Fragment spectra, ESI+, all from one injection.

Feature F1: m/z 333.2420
m/z 81.0700, Int. 9 = C6H9+
m/z 93.0698, Int. 10 = C7H9+
m/z 95.0854, Int. 13 = C7H11+
m/z 107.0854, Int. 12 = C8H11+
m/z 149.1324, Int. 27 = C11H17+
m/z 255.2105, Int. 10 = C19H27+
m/z 279.2103, Int. 12 = C21H27+
m/z 297.2207, Int. 16 = C21H29O+
m/z 315.2315, Int. 16 = C21H31O2+
m/z 333.2421, Int. 100 = precursor
Assignment: Likely formula C21H32O3 ([M+H]+, ion C21H33O3+). Class: Steroids and steroid derivatives. Confidence 0.90. Eluted at 4.3 min.
Candidates for C21H32O3 [M+H]+, with the chance of each: CC12CCC3C(CCC4CC(O)CCC43C)C1CC=C2C(=O)CO (in silico), p=0.10; Alfaxalone, CC(=O)C1CCC2C3CCC4CC(O)CCC4(C)C3C(=O)CC12C, p=0.07; CC(=O)C1=CC(O)C2C3CCC4CC(O)CCC4(C)C3CCC12C, p=0.06; CC(=O)C1CC2C3CCC4CC(O)CCC4(C)C3CCC2(C)C1=O, p=0.04; CC(=O)C12OC1CC1C3CCC4CC(O)CCC4(C)C3CCC12C, p=0.03; not listed, p=0.70

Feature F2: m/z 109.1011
m/z 55.0547, Int. 7 = C4H7+
m/z 67.0545, Int. 100 = C5H7+
m/z 69.0701, Int. 4
m/z 79.0543, Int. 4 = C6H7+
m/z 81.0699, Int. 27 = C6H9+
m/z 107.0854, Int. 4
m/z 109.1011, Int. 84 = precursor
Assignment: Ion formula C8H13+; adduct and structure open. Confidence 1.00. Eluted at 4.4 min.

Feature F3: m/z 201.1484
m/z 67.0545, Int. 55 = C5H7+
m/z 81.0699, Int. 9 = C6H9+
m/z 83.0856, Int. 8 = C6H11+
m/z 95.0855, Int. 9 = C7H11+
m/z 109.1011, Int. 100 = C8H13+
m/z 119.0855, Int. 11 = C9H11+
m/z 137.0958, Int. 7 = C9H13O+
m/z 145.1009, Int. 12
m/z 159.1166, Int. 10
m/z 173.1173, Int. 23 = C9H17O3+
Assignment: Likely formula C11H20O3 ([M+H]+, ion C11H21O3+). Confidence 0.94. Eluted at 4.4 min.
Candidates for C11H20O3 [M+H]+, with the chance of each: Ethyl 9-oxononanoate, CCOC(=O)CCCCCCCC=O, p=0.13; not listed, p=0.87

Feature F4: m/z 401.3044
m/z 81.0700, Int. 86 = C6H9+
m/z 93.0700, Int. 62 = C7H9+
m/z 95.0855, Int. 88 = C7H11+
m/z 107.0855, Int. 73 = C8H11+
m/z 119.0854, Int. 64 = C9H11+
m/z 135.1165, Int. 66 = C10H15+
m/z 145.1008, Int. 91 = C11H13+
m/z 159.1169, Int. 78 = C12H15+
m/z 161.1325, Int. 63 = C12H17+
m/z 253.1946, Int. 100 = C19H25+
Assignment: Ion formula C26H41O3+; adduct and structure open. Confidence 1.00. Eluted at 4.4 min.

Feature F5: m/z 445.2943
m/z 121.0646, Int. 15 = C8H9O+
m/z 131.0854, Int. 18 = C10H11+
m/z 149.0960, Int. 14 = C10H13O+
m/z 153.0908, Int. 15 = C9H13O2+
m/z 157.1010, Int. 9 = C12H13+
m/z 195.1013, Int. 100 = C11H15O3+
m/z 213.1635, Int. 43 = C16H21+
m/z 409.2730, Int. 22 = C27H37O3+
m/z 427.2838, Int. 18 = C27H39O4+
m/z 445.2944, Int. 23 = precursor
Assignment: Ion formula C27H41O5+; adduct and structure open. Confidence 0.99. Eluted at 4.4 min.

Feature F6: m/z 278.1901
m/z 84.0808, Int. 10 = C5H10N+
m/z 91.0542, Int. 35 = C7H7+ benzyl/tropylium
m/z 105.0698, Int. 29 = C8H9+
m/z 117.0698, Int. 29 = C9H9+
m/z 155.0854, Int. 8 = C12H11+
m/z 191.0852, Int. 15 = C15H11+
m/z 205.1010, Int. 6 = C16H13+ from *C=C1c2ccccc2CCc2ccccc21
m/z 218.1090, Int. 7 = C17H14+•
m/z 233.1323, Int. 40 = C18H17+
m/z 278.1901, Int. 100 = precursor
Assignment: Amitriptyline, C20H23N, [M+H]+, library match (level 2). SMILES CN(C)CCC=C1c2ccccc2CCc2ccccc21. Eluted at 4.4 min.

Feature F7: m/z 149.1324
m/z 55.0547, Int. 4 = C4H7+
m/z 67.0545, Int. 6 = C5H7+
m/z 69.0701, Int. 11 = C5H9+
m/z 79.0543, Int. 14 = C6H7+
m/z 81.0699, Int. 29 = C6H9+
m/z 93.0698, Int. 70 = C7H9+
m/z 95.0854, Int. 5 = C7H11+
m/z 107.0854, Int. 55 = C8H11+
m/z 121.1010, Int. 32
m/z 149.1323, Int. 100 = precursor
Assignment: Ion formula C11H17+; adduct and structure open. Confidence 1.00. Eluted at 4.4 min.

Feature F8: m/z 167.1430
m/z 69.0702, Int. 49 = C5H9+
m/z 81.0700, Int. 27 = C6H9+
m/z 83.0856, Int. 47 = C6H11+
m/z 93.0698, Int. 36 = C7H9+
m/z 95.0855, Int. 28 = C7H11+
m/z 107.0854, Int. 35 = C8H11+
m/z 109.1011, Int. 22 = C8H13+
m/z 121.1011, Int. 21
m/z 149.1324, Int. 82 = C11H17+
m/z 167.1429, Int. 100 = precursor
Assignment: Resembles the [M+H-2H2O]+ spectrum of 12-Hydroxy lauric acid (O=C(O)CCCCCCCCCCCO, m/z 181.1587); the precursor differs by -CH2. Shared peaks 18, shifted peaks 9. That gives C11H19O+. Eluted at 4.5 min.

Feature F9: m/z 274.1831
m/z 69.0701, Int. 64 = C5H9+
m/z 81.0700, Int. 39 = C6H9+
m/z 95.0855, Int. 48 = C7H11+
m/z 137.1324, Int. 33 = C10H17+
m/z 145.0318, Int. 35 = C6H9O2S+
m/z 161.1323, Int. 38 = C12H17+
m/z 169.1044, Int. 100 = C10H17S+
m/z 211.1151, Int. 44 = C12H19OS+
m/z 229.1254, Int. 90 = C12H21O2S+
m/z 257.1568, Int. 61 = C14H25O2S+
Assignment: Ion formula C14H28NO2S+; adduct and structure open. Confidence 0.93. Eluted at 4.5 min.

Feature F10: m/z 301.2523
m/z 81.0700, Int. 25 = C6H9+
m/z 95.0855, Int. 26 = C7H11+
m/z 135.1166, Int. 26 = C10H15+
m/z 149.1324, Int. 24 = C11H17+
m/z 159.1167, Int. 24 = C12H15+
m/z 161.1323, Int. 26 = C12H17+
m/z 173.1324, Int. 27 = C13H17+
m/z 237.1597, Int. 28
m/z 283.2415, Int. 100 = C21H31+
m/z 301.2522, Int. 77 = precursor
Assignment: Level 3: related to the [M+H-H2O]+ ion of Androsterone, CC12CCC3C(CCC4CC(O)CCC43C)C1CCC2=O, with +C2H4 (+28.0313 Da). (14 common, 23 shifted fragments) That gives C21H33O+. The link is tentative. Eluted at 4.5 min.

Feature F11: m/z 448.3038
m/z 76.0394, Int. 25 = C2H6NO2+
m/z 107.0856, Int. 22 = C8H11+
m/z 158.0812, Int. 20 = C7H12NO3+ from *C(C)CCC(=O)NCC(=O)O
m/z 209.1321, Int. 26 = C16H17+
m/z 213.1638, Int. 31 = C16H21+
m/z 319.2415, Int. 47 = C24H31+
m/z 337.2523, Int. 76 = C24H33O+
m/z 412.2852, Int. 100 = C26H38NO3+
m/z 430.2954, Int. 29 = C26H40NO4+
m/z 448.3047, Int. 37 = precursor
Assignment: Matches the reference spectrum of glycocholic acid. Formula C26H43NO6, ion [M+H-H2O]+, structure CC(CCC(=O)NCC(=O)O)C1CCC2C3C(O)CC4CC(O)CCC4(C)C3CC(O)C12C. Eluted at 4.5 min.

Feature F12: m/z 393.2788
m/z 81.0700, Int. 12 = C6H9+
m/z 95.0854, Int. 13 = C7H11+
m/z 105.0699, Int. 11 = C8H9+
m/z 107.0854, Int. 12 = C8H11+
m/z 145.1008, Int. 13 = C11H13+
m/z 157.1013, Int. 10 = C12H13+
m/z 159.1168, Int. 16 = C12H15+
m/z 251.1791, Int. 19 = C19H23+
m/z 375.2674, Int. 10 = C27H35O+
m/z 393.2776, Int. 100 = precursor
Assignment: Ion formula C27H37O2+; adduct and structure open. Confidence 0.97. Eluted at 4.5 min.

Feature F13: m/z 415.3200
m/z 81.0700, Int. 23 = C6H9+
m/z 95.0854, Int. 25 = C7H11+
m/z 107.0853, Int. 26 = C8H11+
m/z 145.1008, Int. 23 = C11H13+
m/z 147.1167, Int. 23 = C11H15+
m/z 159.1166, Int. 24 = C12H15+
m/z 230.1208, Int. 32
m/z 253.1949, Int. 25 = C19H25+
m/z 397.3102, Int. 41 = C27H41O2+
m/z 415.3221, Int. 100 = precursor
Assignment: Ion formula C27H43O3+; adduct and structure open. Class: Steroids and steroid derivatives. Confidence 1.00. Eluted at 4.5 min.

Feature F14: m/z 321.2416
m/z 69.0701, Int. 47 = C5H9+
m/z 81.0700, Int. 67 = C6H9+
m/z 95.0855, Int. 48 = C7H11+
m/z 105.0698, Int. 37 = C8H9+
m/z 123.0803, Int. 61 = C8H11O+
m/z 133.1008, Int. 36 = C10H13+
m/z 151.1116, Int. 73 = C10H15O+
m/z 275.2003, Int. 100 = C18H27O2+
m/z 303.1568, Int. 57
m/z 321.2416, Int. 97 = precursor
Assignment: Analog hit: FA 18:2;O3 | [M+H-2H2O]+ | delta +28.0313 | +C2H4. (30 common, 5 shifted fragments) That gives C20H33O3+. Treat the relationship as a lead only. Eluted at 4.6 min.

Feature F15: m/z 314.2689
m/z 60.0448, Int. 13 = C2H6NO+
m/z 67.0546, Int. 10 = C5H7+
m/z 81.0700, Int. 17 = C6H9+
m/z 95.0856, Int. 22 = C7H11+
m/z 109.1012, Int. 10 = C8H13+
m/z 177.0547, Int. 7
m/z 250.2530, Int. 20 = C17H32N+
m/z 268.2632, Int. 100 = C17H34NO+
m/z 296.2575, Int. 11 = C18H34NO2+
m/z 314.2709, Int. 32 = precursor
Assignment: Ion formula C18H36NO3+; adduct and structure open. Confidence 0.98. Eluted at 4.6 min.

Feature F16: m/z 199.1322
m/z 55.0547, Int. 56 = C4H7+
m/z 67.0545, Int. 18 = C5H7+
m/z 79.0543, Int. 36 = C6H7+
m/z 83.0855, Int. 49 = C6H11+
m/z 93.0699, Int. 24 = C7H9+
m/z 97.1011, Int. 100 = C7H13+
m/z 107.0854, Int. 48 = C8H11+
m/z 125.0960, Int. 67 = C8H13O+
m/z 135.0802, Int. 22 = C9H11O+
m/z 157.1013, Int. 17
Assignment: Ion formula C11H19O3+; adduct and structure open. Confidence 1.00. Eluted at 4.6 min.
Candidates for C11H20O4 [M+H-H2O]+, with the chance of each: azelaic acid monoethyl ester, CCOC(=O)CCCCCCCC(=O)O, p=0.15; not listed, p=0.85

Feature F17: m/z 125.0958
m/z 55.0183, Int. 12 = C3H3O+
m/z 55.0547, Int. 73 = C4H7+
m/z 67.0545, Int. 10 = C5H7+
m/z 69.0701, Int. 17 = C5H9+
m/z 79.0543, Int. 18 = C6H7+
m/z 81.0699, Int. 32 = C6H9+
m/z 83.0855, Int. 9 = C6H11+
m/z 97.1011, Int. 30 = C7H13+
m/z 107.0854, Int. 16 = C8H11+
m/z 125.0959, Int. 100 = precursor
Assignment: Ion formula C8H13O+; adduct and structure open. Possibly formed in the source. Confidence 1.00. Eluted at 4.6 min.

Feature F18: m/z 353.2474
m/z 95.0854, Int. 18 = C7H11+
m/z 143.0854, Int. 27 = C11H11+
m/z 225.1635, Int. 21 = C17H21+
m/z 235.1480, Int. 61 = C18H19+
m/z 253.1583, Int. 48 = C18H21O+
m/z 271.1691, Int. 62 = C18H23O2+
m/z 297.1846, Int. 31 = C20H25O2+
m/z 317.2267, Int. 35 = C24H29+
m/z 335.2372, Int. 53 = C24H31O+
m/z 353.2492, Int. 100 = precursor
Assignment: Ion formula C24H33O2+; adduct and structure open. Confidence 0.99. Eluted at 4.6 min.

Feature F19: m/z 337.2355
m/z 79.0544, Int. 22 = C6H7+
m/z 81.0700, Int. 100 = C6H9+
m/z 93.0699, Int. 27 = C7H9+
m/z 95.0854, Int. 29 = C7H11+
m/z 107.0854, Int. 28 = C8H11+
m/z 109.0648, Int. 80 = C7H9O+
m/z 121.1011, Int. 28
m/z 123.0802, Int. 24 = C8H11O+
m/z 273.1841, Int. 26 = C18H25O2+
m/z 291.1948, Int. 34 = C18H27O3+
Assignment: Ion formula C20H33O4+; adduct and structure open. Confidence 1.00. Eluted at 4.6 min.

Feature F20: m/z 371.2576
m/z 81.0700, Int. 11 = C6H9+
m/z 95.0854, Int. 15 = C7H11+
m/z 157.1012, Int. 13 = C12H13+
m/z 159.1163, Int. 12 = C12H15+
m/z 197.1328, Int. 14 = C15H17+
m/z 211.1482, Int. 15 = C16H19+
m/z 317.2257, Int. 17 = C24H29+
m/z 335.2367, Int. 57 = C24H31O+
m/z 353.2472, Int. 100 = C24H33O2+
m/z 371.2572, Int. 79 = precursor
Assignment: Ion formula C24H35O3+; adduct and structure open. Class: Steroids and steroid derivatives. Confidence 1.00. Eluted at 4.6 min.

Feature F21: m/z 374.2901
m/z 60.0448, Int. 100 = C2H6NO+
m/z 99.0804, Int. 4
m/z 109.1011, Int. 7 = C8H13+
m/z 142.1225, Int. 7 = C8H16NO+
m/z 155.1065, Int. 11 = C9H15O2+
m/z 160.1331, Int. 13 = C8H18NO2+
m/z 173.1171, Int. 21 = C9H17O3+
m/z 201.1483, Int. 23 = C11H21O3+
m/z 260.1856, Int. 4 = C13H26NO4+
m/z 374.2898, Int. 18 = precursor
Assignment: Ion formula C20H40NO5+; adduct and structure open. Confidence 0.94. Eluted at 4.6 min.

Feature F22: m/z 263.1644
m/z 129.0701, Int. 17 = C10H9+
m/z 133.0646, Int. 33 = C9H9O+
m/z 133.1009, Int. 13 = C10H13+
m/z 135.0804, Int. 13 = C9H11O+
m/z 171.1167, Int. 66 = C13H15+
m/z 175.1119, Int. 25 = C12H15O+
m/z 189.1273, Int. 43 = C13H17O+
m/z 199.1115, Int. 32 = C14H15O+
m/z 217.1222, Int. 100 = C14H17O2+
m/z 263.1639, Int. 71 = precursor
Assignment: Ion formula C16H23O3+; adduct and structure open. Confidence 0.99. Eluted at 4.6 min.

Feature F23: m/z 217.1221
m/z 105.0699, Int. 7 = C8H9+
m/z 129.0699, Int. 14 = C10H9+
m/z 133.0646, Int. 60 = C9H9O+
m/z 143.0854, Int. 10 = C11H11+
m/z 157.1010, Int. 18 = C12H13+
m/z 171.1167, Int. 71 = C13H15+
m/z 175.1118, Int. 9 = C12H15O+
m/z 189.1273, Int. 21 = C13H17O+
m/z 199.1115, Int. 23 = C14H15O+
m/z 217.1223, Int. 100 = precursor
Assignment: Ion formula C14H17O2+; adduct and structure open. Confidence 1.00. Eluted at 4.7 min.

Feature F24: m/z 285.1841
m/z 81.0699, Int. 17 = C6H9+
m/z 95.0857, Int. 15 = C7H11+
m/z 109.1010, Int. 14 = C8H13+
m/z 159.1163, Int. 15 = C12H15+
m/z 183.1163, Int. 13 = C14H15+
m/z 197.1321, Int. 29 = C15H17+
m/z 211.1477, Int. 33 = C16H19+
m/z 239.1794, Int. 94 = C18H23+
m/z 267.1742, Int. 12 = C19H23O+
m/z 285.1850, Int. 100 = precursor
Assignment: Ion formula C19H25O2+; adduct and structure open. Confidence 1.00. Eluted at 4.7 min.

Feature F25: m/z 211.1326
m/z 91.0541, Int. 16 = C7H7+
m/z 93.0698, Int. 9 = C7H9+
m/z 95.0855, Int. 11 = C7H11+
m/z 109.1011, Int. 10 = C8H13+
m/z 119.0854, Int. 100 = C9H11+
m/z 123.0804, Int. 17 = C8H11O+
m/z 137.0960, Int. 55 = C9H13O+
m/z 147.0803, Int. 13 = C10H11O+
m/z 165.0909, Int. 23 = C10H13O2+
m/z 211.1324, Int. 11 = precursor
Assignment: Ion formula C12H19O3+; adduct and structure open. Confidence 1.00. Eluted at 4.7 min.

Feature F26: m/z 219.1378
m/z 121.0646, Int. 19 = C8H9O+
m/z 123.0803, Int. 17 = C8H11O+
m/z 131.0853, Int. 24 = C10H11+
m/z 135.0803, Int. 32 = C9H11O+
m/z 159.1167, Int. 26 = C12H15+
m/z 173.1324, Int. 60 = C13H17+
m/z 183.1165, Int. 22 = C14H15+
m/z 201.1272, Int. 65 = C14H17O+
m/z 201.1636, Int. 21
m/z 219.1378, Int. 100 = precursor
Assignment: Ion formula C14H19O2+; adduct and structure open. Confidence 1.00. Eluted at 4.7 min.

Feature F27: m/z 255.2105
m/z 81.0700, Int. 11 = C6H9+
m/z 95.0854, Int. 10 = C7H11+
m/z 107.0854, Int. 9 = C8H11+
m/z 131.0854, Int. 8 = C10H11+
m/z 145.1009, Int. 14 = C11H13+
m/z 147.1167, Int. 19 = C11H15+
m/z 159.1166, Int. 21 = C12H15+
m/z 161.1324, Int. 14 = C12H17+
m/z 173.1325, Int. 22 = C13H17+
m/z 255.2105, Int. 100 = precursor
Assignment: Ion formula C19H27+; adduct and structure open. Confidence 1.00. Eluted at 4.7 min.

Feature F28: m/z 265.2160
m/z 81.0700, Int. 43 = C6H9+
m/z 95.0855, Int. 43 = C7H11+
m/z 121.1011, Int. 31
m/z 133.1010, Int. 24 = C10H13+
m/z 135.1167, Int. 22 = C10H15+
m/z 147.1167, Int. 29 = C11H15+
m/z 229.1948, Int. 27 = C17H25+
m/z 237.2208, Int. 27 = C16H29O+
m/z 247.2053, Int. 40 = C17H27O+
m/z 265.2159, Int. 100 = precursor
Assignment: Ion formula C17H29O2+; adduct and structure open. Confidence 0.99. Eluted at 4.8 min.

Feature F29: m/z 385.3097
m/z 81.0700, Int. 21 = C6H9+
m/z 95.0855, Int. 27 = C7H11+
m/z 107.0854, Int. 20 = C8H11+
m/z 129.0909, Int. 21 = C7H13O2+
m/z 135.1167, Int. 22 = C10H15+
m/z 145.1011, Int. 26 = C11H13+
m/z 147.1166, Int. 21 = C11H15+
m/z 159.1168, Int. 22 = C12H15+
m/z 253.1951, Int. 21 = C19H25+
m/z 385.3100, Int. 100 = precursor
Assignment: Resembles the [M+H-H2O]+ spectrum of 24-oxocholesterol (LMST01010133) (CC(C)C(=O)CCC(C)C1CCC2C3CC=C4CC(O)CCC4(C)C3CCC12C, m/z 383.3308); the precursor differs by +O -CH2. (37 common, 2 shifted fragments) That gives C26H41O2+. The formula is firmer than the structure. Eluted at 4.8 min.

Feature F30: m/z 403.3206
m/z 81.0700, Int. 17 = C6H9+
m/z 95.0854, Int. 23 = C7H11+
m/z 107.0854, Int. 16 = C8H11+
m/z 129.0908, Int. 20 = C7H13O2+
m/z 145.1010, Int. 26 = C11H13+
m/z 159.1165, Int. 20 = C12H15+
m/z 253.1947, Int. 24
m/z 367.2991, Int. 19 = C26H39O+
m/z 385.3098, Int. 100 = C26H41O2+
m/z 403.3195, Int. 18 = precursor
Assignment: Ion formula C26H43O3+; adduct and structure open. Confidence 1.00. Eluted at 4.8 min.

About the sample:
Source given for the study: environmental samples
Acquired on: Q Exactive
Method: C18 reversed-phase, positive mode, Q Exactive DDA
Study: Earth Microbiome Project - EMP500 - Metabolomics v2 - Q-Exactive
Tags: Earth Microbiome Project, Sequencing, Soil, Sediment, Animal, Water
